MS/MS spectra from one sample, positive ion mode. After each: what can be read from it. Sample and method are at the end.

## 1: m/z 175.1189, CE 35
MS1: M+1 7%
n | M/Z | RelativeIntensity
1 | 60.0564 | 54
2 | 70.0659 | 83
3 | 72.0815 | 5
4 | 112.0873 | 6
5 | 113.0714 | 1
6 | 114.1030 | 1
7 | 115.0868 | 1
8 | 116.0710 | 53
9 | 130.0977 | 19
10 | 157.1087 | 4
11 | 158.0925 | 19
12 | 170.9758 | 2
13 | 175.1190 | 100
[M+H]+ of Arginine (C6H14N4O2); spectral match. N=C(N)NCCCC(N)C(=O)O. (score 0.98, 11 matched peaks). RT 19.4 min.
Peak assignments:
- 175.1190 C6H15N4O2+ precursor
- 158.0925 C6H12N3O2+ (NH3 lost)
- 157.1087 C6H13N4O+ (H2O lost)
- 130.0977 C5H12N3O+ (CH3NO lost)
- 116.0710 C5H10NO2+ (*CCCC(N)C(=O)O)
- 115.0868 C5H11N2O+ (CH4N2O lost)
- 114.1030 C5H12N3+ (CH3NO2 lost)
- 113.0714 C5H9N2O+ (CH6N2O lost)
- 112.0873 C5H10N3+ (CH5NO2 lost)
- 72.0815 C4H10N+
- 70.0659 C4H8N+

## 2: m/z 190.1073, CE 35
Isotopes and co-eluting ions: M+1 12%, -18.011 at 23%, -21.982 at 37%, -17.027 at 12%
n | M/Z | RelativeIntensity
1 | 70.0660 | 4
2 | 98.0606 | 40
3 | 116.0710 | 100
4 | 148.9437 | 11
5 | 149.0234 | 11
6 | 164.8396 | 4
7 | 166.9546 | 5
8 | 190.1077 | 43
Composition C8H16NO4+; not identified further. Likely class: Carboxylic acids and derivatives. RT 19.4 min.
Peak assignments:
- 190.1077 C8H16NO4+ precursor
- 116.0710 C5H10NO2+ (C3H6O2 lost)
- 98.0606 C5H8NO+ (C3H8O3 lost)
- 70.0660 C4H8N+

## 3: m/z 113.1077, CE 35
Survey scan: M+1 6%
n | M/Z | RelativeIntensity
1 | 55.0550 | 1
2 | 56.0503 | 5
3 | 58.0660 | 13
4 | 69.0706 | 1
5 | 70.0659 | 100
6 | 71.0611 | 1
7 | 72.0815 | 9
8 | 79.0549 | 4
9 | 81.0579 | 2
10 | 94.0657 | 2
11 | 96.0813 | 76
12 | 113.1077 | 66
Composition C6H13N2+; not identified further. RT 19.3 min.
Peak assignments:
- 113.1077 C6H13N2+ precursor
- 96.0813 C6H10N+ (NH3 lost)
- 72.0815 C4H10N+ (C2H3N lost)
- 70.0659 C4H8N+ (C2H5N lost)
- 58.0660 C3H8N+ (C3H5N lost)
- 56.0503 C3H6N+ (C3H7N lost)

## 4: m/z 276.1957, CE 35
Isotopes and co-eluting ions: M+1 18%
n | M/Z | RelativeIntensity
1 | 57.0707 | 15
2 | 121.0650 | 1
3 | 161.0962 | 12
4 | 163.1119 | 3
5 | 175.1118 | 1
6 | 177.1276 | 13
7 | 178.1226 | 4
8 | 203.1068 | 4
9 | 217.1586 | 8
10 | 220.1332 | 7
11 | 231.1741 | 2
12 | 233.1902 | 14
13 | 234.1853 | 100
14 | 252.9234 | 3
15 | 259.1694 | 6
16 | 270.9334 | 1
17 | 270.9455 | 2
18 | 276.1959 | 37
Composition C17H26NO2+; not identified further. RT 19.4 min.
Ranked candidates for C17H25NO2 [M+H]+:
- CC(C)(C)c1cc(C2CC(=O)N2)cc(C(C)(C)C)c1O (in silico) (10%)
- 3-(3,5-ditert-butyl-2-hydroxyphenyl)prop-2-enamide, CC(C)(C)c1cc(C=CC(N)=O)c(O)c(C(C)(C)C)c1 (3%)
- none of these (87%)
Peak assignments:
- 276.1959 C17H26NO2+ precursor
- 259.1694 C17H23O2+ (NH3 lost)
- 234.1853 C15H24NO+ (C2H2O lost)
- 233.1902 C16H25O+ (HNCO lost)
- 220.1332 C13H18NO2+ (C4H8 lost)
- 217.1586 C15H21O+ (C2H5NO lost)
- 177.1276 C12H17O+ (C5H9NO lost)
- 161.0962 C11H13O+
- 57.0707 C4H9+

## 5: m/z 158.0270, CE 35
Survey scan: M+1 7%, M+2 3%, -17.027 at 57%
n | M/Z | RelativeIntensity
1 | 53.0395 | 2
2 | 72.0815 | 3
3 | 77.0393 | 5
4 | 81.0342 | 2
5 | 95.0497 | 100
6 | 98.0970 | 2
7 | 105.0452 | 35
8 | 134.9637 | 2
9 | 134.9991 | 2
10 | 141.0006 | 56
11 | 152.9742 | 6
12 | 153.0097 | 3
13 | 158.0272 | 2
Putatively Benzenesulfonamide (C6H7NO2S, [M+H]+): c1cccc(S(=N)(=O)O)c1. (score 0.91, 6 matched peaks). RT 19.4 min.
Peak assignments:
- 158.0272 C6H8NO2S+ precursor
- 141.0006 C6H5O2S+ (NH3 lost)
- 95.0497 C6H7O+ (HNOS lost)
- 81.0342 C5H5O+ (CH3NOS lost)
- 77.0393 C6H5+ phenyl
- 53.0395 C4H5+

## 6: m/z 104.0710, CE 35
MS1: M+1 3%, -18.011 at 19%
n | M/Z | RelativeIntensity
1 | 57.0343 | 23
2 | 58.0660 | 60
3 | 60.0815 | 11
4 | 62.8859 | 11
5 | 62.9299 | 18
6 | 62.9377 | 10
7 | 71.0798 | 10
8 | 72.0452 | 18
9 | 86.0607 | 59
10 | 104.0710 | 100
Likely formula C4H9NO2 ([M+H]+, ion C4H10NO2+). Likely class: Carboxylic acids and derivatives. RT 19.3 min.
Ranked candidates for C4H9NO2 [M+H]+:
- 3-aminoisobutanoic acid, CC(CN)C(=O)O (46%)
- none of these (54%)
Peak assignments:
- 104.0710 C4H10NO2+ precursor
- 86.0607 C4H8NO+ (H2O lost)
- 72.0452 C3H6NO+ (CH4O lost)
- 60.0815 C3H10N+ (CO2 lost)
- 58.0660 C3H8N+ (CH2O2 lost)
- 57.0343 C3H5O+ (CH5NO lost)

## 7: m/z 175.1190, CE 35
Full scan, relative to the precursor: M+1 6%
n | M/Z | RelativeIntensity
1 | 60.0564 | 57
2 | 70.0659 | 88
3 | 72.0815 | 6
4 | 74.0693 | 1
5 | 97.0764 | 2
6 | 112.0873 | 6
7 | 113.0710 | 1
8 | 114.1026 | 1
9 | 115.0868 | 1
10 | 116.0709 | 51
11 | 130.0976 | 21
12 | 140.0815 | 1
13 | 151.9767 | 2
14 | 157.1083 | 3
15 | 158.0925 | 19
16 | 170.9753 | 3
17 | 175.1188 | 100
Arginine, C6H14N4O2, [M+H]+, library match (level 2). SMILES N=C(N)NCCCC(N)C(=O)O. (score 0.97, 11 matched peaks). RT 19.2 min.
Peak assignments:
- 175.1188 C6H15N4O2+ precursor
- 158.0925 C6H12N3O2+ (NH3 lost)
- 157.1083 C6H13N4O+ (H2O lost)
- 130.0976 C5H12N3O+ (CH3NO lost)
- 116.0709 C5H10NO2+ (*CCCC(N)C(=O)O)
- 115.0868 C5H11N2O+ (CH4N2O lost)
- 114.1026 C5H12N3+ (CH3NO2 lost)
- 113.0710 C5H9N2O+ (CH6N2O lost)
- 112.0873 C5H10N3+ (CH5NO2 lost)
- 72.0815 C4H10N+
- 70.0659 C4H8N+

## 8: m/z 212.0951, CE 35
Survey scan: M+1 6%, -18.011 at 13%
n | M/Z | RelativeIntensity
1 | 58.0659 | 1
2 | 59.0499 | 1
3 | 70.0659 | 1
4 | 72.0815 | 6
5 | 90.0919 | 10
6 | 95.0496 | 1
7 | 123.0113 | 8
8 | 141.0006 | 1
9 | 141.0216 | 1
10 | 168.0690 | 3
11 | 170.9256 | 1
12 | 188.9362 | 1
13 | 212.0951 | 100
Composition C7H18NO4S+; not identified further. RT 19.3 min.
Ranked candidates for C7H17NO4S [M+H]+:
- C[N+](C)(CCO)CCCS(=O)(=O)[O-] (30%)
- none of these (70%)
Peak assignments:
- 212.0951 C7H18NO4S+ precursor
- 168.0690 C5H14NO3S+ (C2H4O lost)
- 141.0216 C3H9O4S+ (C4H9N lost)
- 123.0113 C3H7O3S+ (C4H11NO lost)
- 95.0496 C6H7O+
- 90.0919 C4H12NO+
- 72.0815 C4H10N+
- 70.0659 C4H8N+
- 59.0499 C3H7O+
- 58.0659 C3H8N+

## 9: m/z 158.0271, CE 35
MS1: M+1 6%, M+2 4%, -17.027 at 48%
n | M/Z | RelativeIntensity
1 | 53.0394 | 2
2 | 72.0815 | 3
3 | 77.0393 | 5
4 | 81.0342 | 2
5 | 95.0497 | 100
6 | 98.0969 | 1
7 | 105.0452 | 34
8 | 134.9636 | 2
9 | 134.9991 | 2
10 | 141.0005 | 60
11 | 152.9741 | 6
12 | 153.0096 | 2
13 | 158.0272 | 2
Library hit: Benzenesulfonamide; C6H7NO2S; [M+H]+; N=S(=O)(O)c1ccccc1. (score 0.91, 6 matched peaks). RT 19.2 min.
Peak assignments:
- 158.0272 C6H8NO2S+ precursor
- 141.0005 C6H5O2S+ (NH3 lost)
- 95.0497 C6H7O+ (HNOS lost)
- 81.0342 C5H5O+ (CH3NOS lost)
- 77.0393 C6H5+ phenyl
- 53.0394 C4H5+

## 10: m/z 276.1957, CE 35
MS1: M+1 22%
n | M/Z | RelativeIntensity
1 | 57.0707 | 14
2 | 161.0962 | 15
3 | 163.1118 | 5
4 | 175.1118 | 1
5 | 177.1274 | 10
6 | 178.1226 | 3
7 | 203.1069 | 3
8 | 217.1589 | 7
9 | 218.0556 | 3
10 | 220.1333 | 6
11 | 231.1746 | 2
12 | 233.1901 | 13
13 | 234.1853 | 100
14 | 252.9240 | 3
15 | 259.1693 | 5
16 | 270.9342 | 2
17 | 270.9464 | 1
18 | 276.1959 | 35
Composition C17H26NO2+; not identified further. RT 19.2 min.
Ranked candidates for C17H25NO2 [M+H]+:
- CC(C)(C)c1cc(C2CC(=O)N2)cc(C(C)(C)C)c1O (in silico) (10%)
- 3-(3,5-ditert-butyl-2-hydroxyphenyl)prop-2-enamide, CC(C)(C)c1cc(C=CC(N)=O)c(O)c(C(C)(C)C)c1 (3%)
- none of these (87%)
Peak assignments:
- 276.1959 C17H26NO2+ precursor
- 259.1693 C17H23O2+ (NH3 lost)
- 234.1853 C15H24NO+ (C2H2O lost)
- 233.1901 C16H25O+ (HNCO lost)
- 220.1333 C13H18NO2+ (C4H8 lost)
- 217.1589 C15H21O+ (C2H5NO lost)
- 177.1274 C12H17O+ (C5H9NO lost)
- 163.1118 C11H15O+
- 161.0962 C11H13O+
- 57.0707 C4H9+

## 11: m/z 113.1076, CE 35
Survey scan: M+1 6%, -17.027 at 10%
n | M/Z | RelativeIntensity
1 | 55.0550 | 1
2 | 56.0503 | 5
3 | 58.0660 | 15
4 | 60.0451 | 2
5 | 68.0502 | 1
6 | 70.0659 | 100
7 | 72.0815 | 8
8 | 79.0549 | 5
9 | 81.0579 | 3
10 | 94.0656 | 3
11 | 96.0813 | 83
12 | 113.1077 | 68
Likely formula C6H12N2 ([M+H]+, ion C6H13N2+). RT 19.5 min.
Peak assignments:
- 113.1077 C6H13N2+ precursor
- 96.0813 C6H10N+ (NH3 lost)
- 72.0815 C4H10N+ (C2H3N lost)
- 70.0659 C4H8N+ (C2H5N lost)
- 58.0660 C3H8N+ (C3H5N lost)
- 56.0503 C3H6N+ (C3H7N lost)

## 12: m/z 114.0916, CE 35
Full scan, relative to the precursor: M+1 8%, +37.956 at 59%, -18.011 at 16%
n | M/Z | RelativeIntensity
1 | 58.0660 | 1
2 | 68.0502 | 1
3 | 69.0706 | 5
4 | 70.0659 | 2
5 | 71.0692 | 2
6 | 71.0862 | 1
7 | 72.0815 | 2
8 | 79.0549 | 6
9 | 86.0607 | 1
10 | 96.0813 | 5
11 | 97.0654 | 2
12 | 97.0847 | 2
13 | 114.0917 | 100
Composition C6H12NO+; not identified further. RT 19.3 min.
Peak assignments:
- 114.0917 C6H12NO+ precursor
- 97.0654 C6H9O+ (NH3 lost)
- 96.0813 C6H10N+ (H2O lost)
- 86.0607 C4H8NO+ (C2H4 lost)
- 79.0549 C6H7+ (H2O + NH3 lost)
- 72.0815 C4H10N+ (C2H2O lost)
- 71.0862 C5H11+ (HNCO lost)
- 70.0659 C4H8N+ (C2H4O lost)
- 69.0706 C5H9+ (CH3NO lost)
- 68.0502 C4H6N+ (C2H6O lost)
- 58.0660 C3H8N+ (C3H4O lost)

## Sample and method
Mass spectrometer: Q Exactive
Method: HILIC positive mode DDA
Run type: pooled QC
Sample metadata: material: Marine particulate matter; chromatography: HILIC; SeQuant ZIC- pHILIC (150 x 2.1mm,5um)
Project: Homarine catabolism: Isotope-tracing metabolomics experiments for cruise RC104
